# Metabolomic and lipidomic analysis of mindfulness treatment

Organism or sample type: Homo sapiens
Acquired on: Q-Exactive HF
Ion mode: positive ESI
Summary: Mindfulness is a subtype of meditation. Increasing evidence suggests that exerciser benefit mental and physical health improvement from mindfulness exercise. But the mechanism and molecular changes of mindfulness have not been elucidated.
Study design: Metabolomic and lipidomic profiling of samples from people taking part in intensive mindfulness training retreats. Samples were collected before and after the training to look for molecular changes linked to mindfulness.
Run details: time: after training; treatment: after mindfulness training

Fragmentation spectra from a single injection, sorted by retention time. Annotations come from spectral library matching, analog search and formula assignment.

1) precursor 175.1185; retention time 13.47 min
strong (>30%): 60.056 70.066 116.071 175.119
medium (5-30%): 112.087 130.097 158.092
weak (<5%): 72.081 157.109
Arginine, C6H14N4O2, [M+H]+, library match (level 2). SMILES N=C(N)NCCCC(N)C(=O)O.
Annotated peaks: 175.119 = C6H15N4O2+ (precursor) | 158.092 = C6H12N3O2+ loss of NH3 | 157.109 = C6H13N4O+ loss of H2O | 130.097 = C5H12N3O+ loss of CH3NO | 116.071 = C5H10NO2+ loss of CH5N3 | 112.087 = C5H10N3+ loss of CH5NO2 | 72.081 = C4H10N+ | 70.066 = C4H8N+

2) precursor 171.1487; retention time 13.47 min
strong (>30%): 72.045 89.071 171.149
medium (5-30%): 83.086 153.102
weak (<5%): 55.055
Ion C9H19N2O+, likely [M+H]+ of C9H18N2O; structure open. Confidence 0.90.
Ranked candidates for C9H18N2O [M+H]+: 3-Cyclohexyl-1,1-dimethylurea, CN(C)C(=O)NC1CCCCC1 (28%) | not listed (72%)
Annotated peaks: 171.149 = C9H19N2O+ (precursor) | 89.071 = C3H9N2O+ loss of C6H10 | 83.086 = C6H11+ loss of C3H8N2O | 72.045 = C3H6NO+ loss of C6H13N | 55.055 = C4H7+

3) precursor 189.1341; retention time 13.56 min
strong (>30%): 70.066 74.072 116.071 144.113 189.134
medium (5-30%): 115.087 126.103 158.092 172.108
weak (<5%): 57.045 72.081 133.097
[M+H]+, C7H16N4O2, CN=C(N)NCCCC(N)C(=O)O, Targinine [level 2].
Annotated peaks: 189.134 = C7H17N4O2+ (precursor) | 172.108 = C7H14N3O2+ loss of NH3 | 158.092 = C6H12N3O2+ loss of CH5N | 144.113 = C6H14N3O+ loss of CH3NO | 133.097 = C5H13N2O2+ loss of C2H4N2 | 126.103 = C6H12N3+ loss of CH5NO2 | 116.071 = C5H10NO2+ loss of C2H7N3 | 115.087 = C5H11N2O+ loss of C2H6N2O | 72.081 = C4H10N+ | 70.066 = C4H8N+ | 57.045 = C2H5N2+

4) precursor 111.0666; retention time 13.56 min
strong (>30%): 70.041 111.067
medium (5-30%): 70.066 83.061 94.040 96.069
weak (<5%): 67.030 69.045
The ion is C4H7N4+. Confidence 0.99.
Annotated peaks: 111.067 = C4H7N4+ (precursor) | 94.040 = C4H4N3+ loss of NH3 | 69.045 = C3H5N2+ loss of CH2N2

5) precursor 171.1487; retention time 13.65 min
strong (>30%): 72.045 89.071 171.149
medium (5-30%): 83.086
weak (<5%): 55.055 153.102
Ion C9H19N2O+, likely [M+H]+ of C9H18N2O; structure open. Confidence 0.91.
Ranked candidates for C9H18N2O [M+H]+: 3-Cyclohexyl-1,1-dimethylurea, CN(C)C(=O)NC1CCCCC1 (28%) | not listed (72%)
Annotated peaks: 171.149 = C9H19N2O+ (precursor) | 89.071 = C3H9N2O+ loss of C6H10 | 83.086 = C6H11+ loss of C3H8N2O | 72.045 = C3H6NO+ loss of C6H13N | 55.055 = C4H7+

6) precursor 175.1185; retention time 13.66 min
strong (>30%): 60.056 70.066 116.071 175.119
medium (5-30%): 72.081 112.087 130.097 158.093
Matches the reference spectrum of Arginine. Formula C6H14N4O2, ion [M+H]+, structure N=C(N)NCCCC(N)C(=O)O.
Annotated peaks: 175.119 = C6H15N4O2+ (precursor) | 158.093 = C6H12N3O2+ loss of NH3 | 130.097 = C5H12N3O+ loss of CH3NO | 116.071 = C5H10NO2+ loss of CH5N3 | 112.087 = C5H10N3+ loss of CH5NO2 | 72.081 = C4H10N+ | 70.066 = C4H8N+

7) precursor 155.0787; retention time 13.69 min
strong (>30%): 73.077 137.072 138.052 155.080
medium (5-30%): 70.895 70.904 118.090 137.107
Ion C5H12N2NaO2+, likely [M+Na]+ of C5H12N2O2; structure open. Confidence 0.91.
Ranked candidates for C5H12N2O2 [M+Na]+: Ornithine, NCCCC(N)C(=O)O (21%) | 3,5-diaminopentanoic acid, NCCC(N)CC(=O)O (13%) | not listed (66%)
Annotated peaks: 155.080 = C5H12N2NaO2+ (precursor) | 138.052 = C5H9NNaO2+ loss of NH3 | 73.077 = C3H9N2+ loss of C2H3NaO2

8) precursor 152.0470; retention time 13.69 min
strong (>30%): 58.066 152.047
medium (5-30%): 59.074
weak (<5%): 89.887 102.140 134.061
Not annotated.

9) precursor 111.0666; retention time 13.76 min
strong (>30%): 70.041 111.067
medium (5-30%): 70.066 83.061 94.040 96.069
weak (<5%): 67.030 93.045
The ion is C4H7N4+. Confidence 0.99.
Annotated peaks: 111.067 = C4H7N4+ (precursor) | 94.040 = C4H4N3+ loss of NH3

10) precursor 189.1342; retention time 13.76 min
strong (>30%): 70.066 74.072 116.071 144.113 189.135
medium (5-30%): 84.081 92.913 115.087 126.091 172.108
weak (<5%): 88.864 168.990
Ion C7H17N4O2+, likely [M+H]+ of C7H16N4O2; structure open. Class: Carboxylic acids and derivatives. Confidence 0.97.
Ranked candidates for C7H16N4O2 [M+H]+: N(5)-methyl-arginine, CN(CCCC(N)C(=O)O)C(=N)N (11%) | not listed (89%)
Annotated peaks: 189.135 = C7H17N4O2+ (precursor) | 172.108 = C7H14N3O2+ loss of NH3 | 144.113 = C6H14N3O+ loss of CH3NO | 116.071 = C5H10NO2+ loss of C2H7N3 | 115.087 = C5H11N2O+ loss of C2H6N2O | 84.081 = C5H10N+ | 70.066 = C4H8N+

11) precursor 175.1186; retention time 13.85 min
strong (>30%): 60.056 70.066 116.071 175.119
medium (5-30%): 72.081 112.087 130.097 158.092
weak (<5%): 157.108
Putatively Arginine (C6H14N4O2, [M+H]+): N=C(N)NCCCC(N)C(=O)O.
Annotated peaks: 175.119 = C6H15N4O2+ (precursor) | 158.092 = C6H12N3O2+ loss of NH3 | 157.108 = C6H13N4O+ loss of H2O | 130.097 = C5H12N3O+ loss of CH3NO | 116.071 = C5H10NO2+ loss of CH5N3 | 112.087 = C5H10N3+ loss of CH5NO2 | 72.081 = C4H10N+ | 70.066 = C4H8N+

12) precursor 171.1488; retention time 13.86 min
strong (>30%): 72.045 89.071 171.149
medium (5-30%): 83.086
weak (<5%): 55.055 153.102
Ion C9H19N2O+, likely [M+H]+ of C9H18N2O; structure open. Confidence 0.90.
Ranked candidates for C9H18N2O [M+H]+: 3-Cyclohexyl-1,1-dimethylurea, CN(C)C(=O)NC1CCCCC1 (28%) | not listed (72%)
Annotated peaks: 171.149 = C9H19N2O+ (precursor) | 89.071 = C3H9N2O+ loss of C6H10 | 83.086 = C6H11+ loss of C3H8N2O | 72.045 = C3H6NO+ loss of C6H13N | 55.055 = C4H7+

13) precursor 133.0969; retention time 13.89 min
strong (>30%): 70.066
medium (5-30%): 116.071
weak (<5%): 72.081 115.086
Ion C5H13N2O2+, likely [M+H]+ of C5H12N2O2; structure open. Class: Carboxylic acids and derivatives. Confidence 0.99.
Ranked candidates for C5H12N2O2 [M+H]+: Ornithine, NCCCC(N)C(=O)O (50%) | not listed (50%)
Annotated peaks: 116.071 = C5H10NO2+ loss of NH3 | 72.081 = C4H10N+ loss of CH3NO2 | 70.066 = C4H8N+ loss of CH5NO2

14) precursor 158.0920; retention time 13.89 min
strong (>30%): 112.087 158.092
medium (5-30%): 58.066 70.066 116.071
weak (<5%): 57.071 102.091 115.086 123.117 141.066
The ion is C6H12N3O2+. Confidence 1.00.
Annotated peaks: 158.092 = C6H12N3O2+ (precursor) | 116.071 = C5H10NO2+ loss of CH2N2 | 112.087 = C5H10N3+ loss of CH2O2 | 102.091 = C5H12NO+ loss of CN2O | 70.066 = C4H8N+ loss of C2H4N2O2 | 58.066 = C3H8N+

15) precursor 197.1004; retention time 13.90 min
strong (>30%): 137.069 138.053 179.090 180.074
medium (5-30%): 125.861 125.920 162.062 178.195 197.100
Level 2: Arginine | C6H14N4O2 | [M+Na]+ | N=C(N)NCCCC(N)C(=O)O Regioisomers cannot be ruled out by MS2.
Annotated peaks: 197.100 = C6H14N4NaO2+ (precursor) | 180.074 = C6H11N3NaO2+ loss of NH3 | 179.090 = C6H12N4NaO+ loss of H2O | 138.053 = C5H9NNaO2+ loss of CH5N3 | 137.069 = C5H10N2NaO+ loss of CH4N2O

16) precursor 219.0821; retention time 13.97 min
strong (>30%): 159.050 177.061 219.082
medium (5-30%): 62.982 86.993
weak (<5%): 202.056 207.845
No annotation.

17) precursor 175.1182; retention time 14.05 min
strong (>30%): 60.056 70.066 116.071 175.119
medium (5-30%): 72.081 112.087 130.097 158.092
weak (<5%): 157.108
Putatively Arginine (C6H14N4O2, [M+H]+): N=C(N)NCCCC(N)C(=O)O.
Annotated peaks: 175.119 = C6H15N4O2+ (precursor) | 158.092 = C6H12N3O2+ loss of NH3 | 157.108 = C6H13N4O+ loss of H2O | 130.097 = C5H12N3O+ loss of CH3NO | 116.071 = C5H10NO2+ loss of CH5N3 | 112.087 = C5H10N3+ loss of CH5NO2 | 72.081 = C4H10N+ | 70.066 = C4H8N+

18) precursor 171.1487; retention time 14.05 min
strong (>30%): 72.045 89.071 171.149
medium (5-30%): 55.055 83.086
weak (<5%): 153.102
Ion C9H19N2O+, likely [M+H]+ of C9H18N2O; structure open. Confidence 0.90.
Ranked candidates for C9H18N2O [M+H]+: 3-Cyclohexyl-1,1-dimethylurea, CN(C)C(=O)NC1CCCCC1 (28%) | not listed (72%)
Annotated peaks: 171.149 = C9H19N2O+ (precursor) | 89.071 = C3H9N2O+ loss of C6H10 | 83.086 = C6H11+ loss of C3H8N2O | 72.045 = C3H6NO+ loss of C6H13N | 55.055 = C4H7+

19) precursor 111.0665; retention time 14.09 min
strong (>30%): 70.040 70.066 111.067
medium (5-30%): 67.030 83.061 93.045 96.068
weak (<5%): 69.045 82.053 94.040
The ion is C4H7N4+. Confidence 0.99.
Annotated peaks: 111.067 = C4H7N4+ (precursor) | 94.040 = C4H4N3+ loss of NH3 | 69.045 = C3H5N2+ loss of CH2N2 | 67.030 = C3H3N2+ loss of CH4N2

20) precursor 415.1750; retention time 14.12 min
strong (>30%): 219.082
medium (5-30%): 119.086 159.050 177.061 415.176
Not annotated.

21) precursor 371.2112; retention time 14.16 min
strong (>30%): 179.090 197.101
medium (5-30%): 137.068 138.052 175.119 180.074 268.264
The ion is C12H28N8NaO4+. Confidence 0.98.
Annotated peaks: 197.101 = C6H14N4NaO2+ | 180.074 = C6H11N3NaO2+ | 179.090 = C6H12N4NaO+ | 175.119 = C6H15N4O2+ | 137.068 = C5H10N2NaO+

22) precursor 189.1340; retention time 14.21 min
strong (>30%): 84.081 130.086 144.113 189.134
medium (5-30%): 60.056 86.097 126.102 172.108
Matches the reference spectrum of Homoarginine. Formula C7H16N4O2, ion [M+H]+, structure NC(N)=NCCCCC(N)C(=O)O.
Annotated peaks: 189.134 = C7H17N4O2+ (precursor) | 172.108 = C7H14N3O2+ loss of NH3 | 144.113 = C6H14N3O+ loss of CH3NO | 130.086 = C6H12NO2+ loss of CH5N3 | 126.102 = C6H12N3+ loss of CH5NO2 | 86.097 = C5H12N+ | 84.081 = C5H10N+
